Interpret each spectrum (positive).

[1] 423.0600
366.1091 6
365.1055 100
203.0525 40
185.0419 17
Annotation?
Not annotated. Elutes at 5.8 min.

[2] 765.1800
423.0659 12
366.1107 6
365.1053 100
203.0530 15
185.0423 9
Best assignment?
No confident match or formula. Elutes at 5.9 min.

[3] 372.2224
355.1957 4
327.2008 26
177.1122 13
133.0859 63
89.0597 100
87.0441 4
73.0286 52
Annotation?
Likely formula C15H30O9 ([M+NH4]+, ion C15H34NO9+). Class: Carboxylic acids and derivatives. Elutes at 5.9 min.
Fragment ions: 355.1957 C15H31O9+ (NH3 lost); 327.2008 C14H31O8+ (CH3NO lost); 177.1122 C8H17O4+; 89.0597 C4H9O2+; 87.0441 C4H7O2+; 73.0286 C3H5O2+
Possible structures for C15H30O9 [M+NH4]+ (probability): O=COCCOCCOCCOCCOCCOCCOCCO (in silico) 0.22; O=C(O)CCOCCOCCOCCOCCOCCOCCO 0.05; something else 0.73

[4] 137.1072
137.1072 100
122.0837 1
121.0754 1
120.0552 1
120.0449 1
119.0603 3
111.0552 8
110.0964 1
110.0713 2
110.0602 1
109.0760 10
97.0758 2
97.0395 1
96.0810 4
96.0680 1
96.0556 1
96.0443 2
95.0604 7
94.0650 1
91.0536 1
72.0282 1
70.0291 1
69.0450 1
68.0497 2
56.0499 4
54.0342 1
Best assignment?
Composition C8H13N2+; not identified further. Elutes at 6.0 min.
Fragment ions: 137.1072 C8H13N2+ (precursor); 121.0754 C7H9N2+ (CH4 lost); 110.0964 C7H12N+ (HCN lost); 109.0760 C6H9N2+ (C2H4 lost); 97.0758 C5H9N2+ (C3H4 lost); 96.0810 C6H10N+ (C2H3N lost); 95.0604 C5H7N2+ (C3H6 lost); 94.0650 C6H8N+ (C2H5N lost); 91.0536 C7H7+ (CH6N2 lost); 69.0450 C3H5N2+ (C5H8 lost); 68.0497 C4H6N+ (C4H7N lost); 56.0499 C3H6N+ (C5H7N lost); 54.0342 C3H4N+ (C5H9N lost)

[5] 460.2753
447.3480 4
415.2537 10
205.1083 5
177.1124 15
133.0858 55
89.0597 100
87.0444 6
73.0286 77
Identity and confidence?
Likely formula C19H38O11 ([M+NH4]+, ion C19H42NO11+). Class: Carboxylic acids and derivatives. Elutes at 6.0 min.
Fragment ions: 415.2537 C18H39O10+ (CH3NO lost); 177.1124 C8H17O4+; 89.0597 C4H9O2+; 87.0444 C4H7O2+; 73.0286 C3H5O2+
Possible structures for C19H38O11 [M+NH4]+ (probability): O=COCCOCCOCCOCCOCCOCCOCCOCCOCCO (in silico) 0.21; something else 0.79

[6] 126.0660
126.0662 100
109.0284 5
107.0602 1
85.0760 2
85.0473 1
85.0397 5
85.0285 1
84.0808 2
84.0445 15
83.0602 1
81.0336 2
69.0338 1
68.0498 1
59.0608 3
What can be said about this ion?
Composition C5H8N3O+; not identified further. Elutes at 6.0 min.
Fragment ions: 126.0662 C5H8N3O+ (precursor); 85.0397 C3H5N2O+ (C2H3N lost); 84.0445 C4H6NO+ (CH2N2 lost); 83.0602 C4H7N2+ (HNCO lost); 69.0338 C4H5O+ (CH3N3 lost); 68.0498 C4H6N+ (CH2N2O lost); 59.0608 C2H7N2+ (C3HNO lost)

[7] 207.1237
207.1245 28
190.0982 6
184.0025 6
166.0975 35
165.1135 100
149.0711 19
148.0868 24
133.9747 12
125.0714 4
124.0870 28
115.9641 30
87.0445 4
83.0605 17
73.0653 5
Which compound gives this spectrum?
Composition C10H15N4O+; not identified further. Elutes at 6.1 min.
Fragment ions: 207.1245 C10H15N4O+ (precursor); 190.0982 C10H12N3O+ (NH3 lost); 166.0975 C8H12N3O+ (C2H3N lost); 165.1135 C8H13N4+ (C2H2O lost); 149.0711 C8H9N2O+ (C2H6N2 lost); 148.0868 C8H10N3+ (C2H5NO lost); 125.0714 C6H9N2O+ (C4H6N2 lost); 124.0870 C6H10N3+ (C4H5NO lost); 83.0605 C4H7N2+; 73.0653 C4H9O+

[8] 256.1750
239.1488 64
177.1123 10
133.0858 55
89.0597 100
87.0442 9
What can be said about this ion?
[M+NH4]+ of C10H22O6: pentaethylene glycol, OCCOCCOCCOCCOCCO. Elutes at 6.1 min.
Fragment ions: 239.1488 C10H23O6+ (NH3 lost); 177.1123 C8H17O4+ from *CCOCCOCCOCCO; 89.0597 C4H9O2+ from *CCOCCO; 87.0442 C4H7O2+
Possible structures for C10H22O6 [M+NH4]+ (probability): pentaethylene glycol, OCCOCCOCCOCCOCCO 0.91; something else 0.09

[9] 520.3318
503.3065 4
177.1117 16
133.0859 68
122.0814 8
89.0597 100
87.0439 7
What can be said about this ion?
C22H46O12, seen as [M+NH4]+. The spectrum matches undecaethylene glycol, O(CCOCCOCCOCCO)CCOCCOCCOCCOCCOCCOCCO (MSI level 2). No standard was run, so an isomer is possible. Elutes at 6.1 min.
Fragment ions: 503.3065 C22H47O12+ (NH3 lost); 177.1117 C8H17O4+ from *CCOCCOCCOCCO; 89.0597 C4H9O2+ from *CCOCCO; 87.0439 C4H7O2+

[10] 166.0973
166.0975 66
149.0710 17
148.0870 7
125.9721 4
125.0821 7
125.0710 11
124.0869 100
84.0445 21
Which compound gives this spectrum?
Composition C8H12N3O+; not identified further. Elutes at 6.2 min.
Fragment ions: 166.0975 C8H12N3O+ (precursor); 149.0710 C8H9N2O+ (NH3 lost); 148.0870 C8H10N3+ (H2O lost); 125.0710 C6H9N2O+ (C2H3N lost); 124.0869 C6H10N3+ (C2H2O lost); 84.0445 C4H6NO+ (C4H6N2 lost)

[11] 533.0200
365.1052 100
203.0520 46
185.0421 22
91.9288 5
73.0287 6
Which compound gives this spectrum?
Unknown. Elutes at 6.2 min.

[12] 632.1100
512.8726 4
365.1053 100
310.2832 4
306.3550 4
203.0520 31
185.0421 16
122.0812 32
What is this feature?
No annotation. Elutes at 6.2 min.

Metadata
Source given for the study: environmental samples
MS platform: Q Exactive
Preparation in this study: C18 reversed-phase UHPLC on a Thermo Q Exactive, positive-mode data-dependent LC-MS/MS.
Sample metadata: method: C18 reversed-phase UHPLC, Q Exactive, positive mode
Title: EMP 500 Metabolomics
